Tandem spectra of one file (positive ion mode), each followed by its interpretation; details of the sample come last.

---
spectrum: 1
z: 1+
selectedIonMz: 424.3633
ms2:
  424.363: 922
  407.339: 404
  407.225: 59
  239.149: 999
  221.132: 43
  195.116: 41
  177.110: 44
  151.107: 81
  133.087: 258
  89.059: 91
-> [M+NH4]+ of C22H46O6: Laureth-5, CCCCCCCCCCCCOCCOCCOCCOCCOCCO, or an isomer much like it. Likely class: Organooxygen compounds. RT = 0.2 min.
Peak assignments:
424.363 = precursor
407.339 = C22H47O6+ loss of NH3
239.149 = C10H23O6+ loss of C12H27N
Structure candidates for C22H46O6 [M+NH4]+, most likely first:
Laureth-5, CCCCCCCCCCCCOCCOCCOCCOCCOCCO, p=0.39
CCCCCCCCCCC(C)OCCOCCOCCOCCOCCO, p=0.04
none of these, p=0.57

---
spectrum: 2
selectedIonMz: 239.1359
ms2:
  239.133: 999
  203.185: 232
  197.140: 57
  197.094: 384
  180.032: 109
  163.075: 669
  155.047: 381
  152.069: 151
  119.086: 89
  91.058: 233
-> Not annotated. RT = 1.0 min

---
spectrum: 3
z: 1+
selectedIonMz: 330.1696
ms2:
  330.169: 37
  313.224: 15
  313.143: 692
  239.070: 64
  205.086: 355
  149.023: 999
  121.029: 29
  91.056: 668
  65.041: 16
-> [M+NH4]+ of C19H20O4: Benzyl butyl phthalate, CCCCOC(=O)c1ccccc1C(=O)OCc1ccccc1, or an isomer much like it. RT = 1.1 min.
Peak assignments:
330.169 = precursor
313.143 = C19H21O4+ loss of NH3
205.086 = C12H13O3+ loss of C7H11NO
149.023 = C8H5O3+ loss of C11H19NO
Structure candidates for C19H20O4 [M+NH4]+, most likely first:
Benzyl butyl phthalate, CCCCOC(=O)c1ccccc1C(=O)OCc1ccccc1, p=0.99
none of these, p=0.01

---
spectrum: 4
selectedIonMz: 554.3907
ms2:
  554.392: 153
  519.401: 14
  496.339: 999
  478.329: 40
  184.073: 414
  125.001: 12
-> Unassigned. RT = 1.5 min

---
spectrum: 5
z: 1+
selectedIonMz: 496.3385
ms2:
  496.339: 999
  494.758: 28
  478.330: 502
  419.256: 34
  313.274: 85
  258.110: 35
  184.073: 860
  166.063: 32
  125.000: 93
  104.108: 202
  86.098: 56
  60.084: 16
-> Level 3: LPC 16:0 | C24H50NO7P | [M+H]+. RT = 1.6 min.
Peak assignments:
496.339 = precursor
478.330 = C24H49NO6P+ loss of H2O
313.274 = C19H37O3+ loss of C5H14NO4P
258.110 = C8H21NO6P+
184.073 = C5H15NO4P+
125.000 = C2H6O4P+
104.108 = C5H14NO+

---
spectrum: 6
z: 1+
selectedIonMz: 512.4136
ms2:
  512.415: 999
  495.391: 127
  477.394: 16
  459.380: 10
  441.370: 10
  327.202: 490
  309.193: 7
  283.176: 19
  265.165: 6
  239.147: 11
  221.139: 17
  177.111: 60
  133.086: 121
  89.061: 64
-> C26H58NO8+; most likely C26H54O8 as [M+NH4]+. No structure assigned. RT = 1.6 min.
Peak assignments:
512.415 = precursor
495.391 = C26H55O8+ loss of NH3
327.202 = C14H31O8+ loss of C12H27N
133.086 = C6H13O3+
89.061 = C4H9O2+
Structure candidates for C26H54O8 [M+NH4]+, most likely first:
Dodecylheptaglycol, CCCCCCCCCCCCOCCOCCOCCOCCOCCOCCOCCO, p=0.14
CCCCCCCCCCC(C)OCCOCCOCCOCCOCCOCCOCCO (in silico), p=0.07
CCCCCCCC(CCCC)OCCOCCOCCOCCOCCOCCOCCO, p=0.06
none of these, p=0.73

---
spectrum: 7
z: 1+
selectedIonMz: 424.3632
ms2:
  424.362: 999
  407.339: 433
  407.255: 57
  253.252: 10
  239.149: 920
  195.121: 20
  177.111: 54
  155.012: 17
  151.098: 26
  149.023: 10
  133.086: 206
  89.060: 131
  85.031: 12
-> [M+NH4]+ of C22H46O6: Laureth-5, CCCCCCCCCCCCOCCOCCOCCOCCOCCO, or an isomer much like it. RT = 1.7 min.
Peak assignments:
424.362 = precursor
407.339 = C22H47O6+ loss of NH3
239.149 = C10H23O6+ loss of C12H27N
Structure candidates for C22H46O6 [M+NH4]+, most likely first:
Laureth-5, CCCCCCCCCCCCOCCOCCOCCOCCOCCO, p=0.39
CCCCCCCCCCC(C)OCCOCCOCCOCCOCCO, p=0.04
none of these, p=0.57

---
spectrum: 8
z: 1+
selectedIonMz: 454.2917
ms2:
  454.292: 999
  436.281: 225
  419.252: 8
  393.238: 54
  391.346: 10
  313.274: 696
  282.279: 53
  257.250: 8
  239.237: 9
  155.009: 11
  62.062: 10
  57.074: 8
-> Level 3: LPE 16:0 | C21H44NO7P | [M+H]+. Branching and the place of the chain on the backbone are not determined. RT = 1.7 min.
Peak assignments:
454.292 = precursor
313.274 = C19H37O3+ loss of C2H8NO4P
282.279 = C18H36NO+ loss of C3H9O6P

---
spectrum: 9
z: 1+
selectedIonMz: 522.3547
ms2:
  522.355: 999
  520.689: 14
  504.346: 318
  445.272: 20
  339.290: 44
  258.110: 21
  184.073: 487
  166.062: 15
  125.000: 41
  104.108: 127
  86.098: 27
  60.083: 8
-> Level 3: LPC 18:1 | C26H52NO7P | [M+H]+. RT = 1.9 min.
Peak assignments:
522.355 = precursor
504.346 = C26H51NO6P+ loss of H2O
445.272 = C23H42O6P+ loss of C3H11NO
339.290 = C21H39O3+ loss of C5H14NO4P
258.110 = C8H21NO6P+
184.073 = C5H15NO4P+
125.000 = C2H6O4P+
104.108 = C5H14NO+

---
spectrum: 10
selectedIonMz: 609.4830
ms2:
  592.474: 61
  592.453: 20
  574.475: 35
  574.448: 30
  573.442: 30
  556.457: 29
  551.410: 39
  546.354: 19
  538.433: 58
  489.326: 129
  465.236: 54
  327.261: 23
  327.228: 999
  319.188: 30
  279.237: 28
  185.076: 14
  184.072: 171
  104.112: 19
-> Unknown. RT = 2.5 min

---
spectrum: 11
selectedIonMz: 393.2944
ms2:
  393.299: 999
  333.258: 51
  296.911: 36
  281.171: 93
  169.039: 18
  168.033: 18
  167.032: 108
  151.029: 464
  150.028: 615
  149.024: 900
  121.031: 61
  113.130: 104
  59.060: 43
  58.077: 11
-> Not annotated. RT = 3.3 min

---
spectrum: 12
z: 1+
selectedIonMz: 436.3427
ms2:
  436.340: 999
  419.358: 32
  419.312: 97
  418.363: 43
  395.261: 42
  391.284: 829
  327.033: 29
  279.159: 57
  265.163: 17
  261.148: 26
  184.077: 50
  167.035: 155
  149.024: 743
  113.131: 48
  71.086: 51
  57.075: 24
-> C26H46NO4+; most likely C26H42O4 as [M+NH4]+. No structure assigned. RT = 3.5 min.
Peak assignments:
436.340 = precursor
391.284 = C24H39O4+ loss of C2H7N
279.159 = C16H23O4+ loss of C10H23N
184.077 = C12H10NO+
167.035 = C8H7O4+
149.024 = C8H5O3+
71.086 = C5H11+

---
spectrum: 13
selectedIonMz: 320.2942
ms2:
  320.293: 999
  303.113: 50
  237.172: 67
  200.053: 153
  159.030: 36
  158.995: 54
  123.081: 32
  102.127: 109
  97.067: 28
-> Unknown. RT = 3.7 min

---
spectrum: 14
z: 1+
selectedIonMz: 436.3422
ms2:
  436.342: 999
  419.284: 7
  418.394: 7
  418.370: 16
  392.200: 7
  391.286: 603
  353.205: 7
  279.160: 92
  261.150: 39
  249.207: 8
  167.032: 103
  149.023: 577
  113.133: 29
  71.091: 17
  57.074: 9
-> C26H46NO4+; most likely C26H42O4 as [M+NH4]+. No structure assigned. RT = 3.9 min.
Peak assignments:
436.342 = precursor
391.286 = C24H39O4+ loss of C2H7N
279.160 = C16H23O4+ loss of C10H23N
149.023 = C8H5O3+
113.133 = C8H17+

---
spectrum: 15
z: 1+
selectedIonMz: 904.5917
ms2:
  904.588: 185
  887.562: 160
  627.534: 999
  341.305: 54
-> C47H87NO13P+; most likely C47H83O13P as [M+NH4]+. No structure assigned. Likely class: Glycerophospholipids. RT = 5.9 min.
Peak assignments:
904.588 = precursor
887.562 = C47H84O13P+ loss of NH3
627.534 = C41H71O4+
341.305 = C21H41O3+

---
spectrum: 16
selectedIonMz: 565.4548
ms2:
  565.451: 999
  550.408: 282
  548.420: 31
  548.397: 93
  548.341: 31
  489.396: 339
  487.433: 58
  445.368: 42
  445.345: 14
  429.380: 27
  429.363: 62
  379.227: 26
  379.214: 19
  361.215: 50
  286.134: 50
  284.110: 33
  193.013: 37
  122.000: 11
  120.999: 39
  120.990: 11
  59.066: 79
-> Unassigned. RT = 5.9 min

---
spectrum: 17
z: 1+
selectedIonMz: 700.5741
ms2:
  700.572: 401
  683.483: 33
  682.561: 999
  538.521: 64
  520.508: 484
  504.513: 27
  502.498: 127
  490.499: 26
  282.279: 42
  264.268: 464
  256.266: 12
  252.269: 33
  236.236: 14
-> Head-group and chain ions give hexosylceramide: HexCer 18:1;O2/16:0, C40H77NO8, [M+H]+. RT = 6.2 min.
Peak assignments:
700.572 = precursor
682.561 = C40H76NO7+ loss of H2O
538.521 = C34H68NO3+ loss of C6H10O5
520.508 = C34H66NO2+ loss of C6H12O6
502.498 = C34H64NO+ loss of C6H14O7
282.279 = C18H36NO+
264.268 = C18H34N+

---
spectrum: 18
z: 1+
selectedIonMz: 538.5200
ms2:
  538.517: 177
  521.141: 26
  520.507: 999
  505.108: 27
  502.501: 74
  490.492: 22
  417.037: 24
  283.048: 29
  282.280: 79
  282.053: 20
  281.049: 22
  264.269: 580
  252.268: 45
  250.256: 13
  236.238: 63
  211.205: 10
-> Lipid: Cer 18:1;O2/16:0 (C34H67NO3, [M+H]+). RT = 6.8 min.
Peak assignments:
538.517 = precursor
520.507 = C34H66NO2+ loss of H2O
502.501 = C34H64NO+ loss of 2 H2O
282.280 = C18H36NO+
264.269 = C18H34N+
252.268 = C17H34N+
236.238 = C16H30N+

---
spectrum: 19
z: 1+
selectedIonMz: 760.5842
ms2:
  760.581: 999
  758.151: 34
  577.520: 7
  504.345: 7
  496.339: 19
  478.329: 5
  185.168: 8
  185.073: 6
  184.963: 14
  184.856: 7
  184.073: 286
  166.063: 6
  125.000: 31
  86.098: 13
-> Lipid: PC 34:1 (C42H82NO8P, [M+H]+). RT = 6.9 min.
Peak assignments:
760.581 = precursor
496.339 = C24H51NO7P+
184.073 = C5H15NO4P+
125.000 = C2H6O4P+

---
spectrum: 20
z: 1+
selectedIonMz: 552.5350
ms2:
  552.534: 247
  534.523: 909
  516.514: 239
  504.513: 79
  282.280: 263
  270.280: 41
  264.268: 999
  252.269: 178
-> Head-group and chain ions give ceramide: Cer 18:1;O2/17:0, C35H69NO3, [M+H]+. RT = 7.1 min.
Peak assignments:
552.534 = precursor
534.523 = C35H68NO2+ loss of H2O
516.514 = C35H66NO+ loss of 2 H2O
504.513 = C34H66NO+ loss of CH4O2
282.280 = C18H36NO+
270.280 = C17H36NO+
264.268 = C18H34N+
252.269 = C17H34N+

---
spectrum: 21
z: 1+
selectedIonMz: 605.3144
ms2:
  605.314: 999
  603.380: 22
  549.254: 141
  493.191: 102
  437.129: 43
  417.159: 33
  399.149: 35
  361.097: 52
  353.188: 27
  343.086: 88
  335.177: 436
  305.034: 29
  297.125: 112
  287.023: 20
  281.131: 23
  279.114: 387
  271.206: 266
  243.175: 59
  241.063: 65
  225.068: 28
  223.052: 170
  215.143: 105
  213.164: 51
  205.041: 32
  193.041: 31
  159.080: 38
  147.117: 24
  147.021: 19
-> C33H50O6P2, [M+H]+: Bis (2,4-di-tert-butylphenyl) pentaerythritol diphosphite or an isomer (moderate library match). CC(C)(C)c1ccc(OP2OCC3(CO2)COP(Oc2ccc(C(C)(C)C)cc2C(C)(C)C)OC3)c(C(C)(C)C)c1. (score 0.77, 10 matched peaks). RT = 7.2 min.
Peak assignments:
605.314 = precursor
271.206 = C19H27O+
243.175 = C17H23O+
223.052 = C11H12O3P+
215.143 = C15H19O+
213.164 = C16H21+
159.080 = C11H11O+

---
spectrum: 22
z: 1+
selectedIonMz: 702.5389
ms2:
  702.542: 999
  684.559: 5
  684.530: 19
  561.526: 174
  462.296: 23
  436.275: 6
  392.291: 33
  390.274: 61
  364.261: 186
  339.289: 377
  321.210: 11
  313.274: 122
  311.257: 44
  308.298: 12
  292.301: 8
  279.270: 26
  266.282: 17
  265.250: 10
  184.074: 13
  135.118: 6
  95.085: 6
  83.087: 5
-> C39H77NO7P+; most likely C39H76NO7P as [M+H]+. No structure assigned. RT = 7.3 min.
Peak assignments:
702.542 = precursor
561.526 = C37H69O3+ loss of C2H8NO4P
392.291 = C20H43NO4P+
364.261 = C18H39NO4P+
339.289 = C21H39O3+
313.274 = C19H37O3+
311.257 = C19H35O3+
279.270 = C19H35O+

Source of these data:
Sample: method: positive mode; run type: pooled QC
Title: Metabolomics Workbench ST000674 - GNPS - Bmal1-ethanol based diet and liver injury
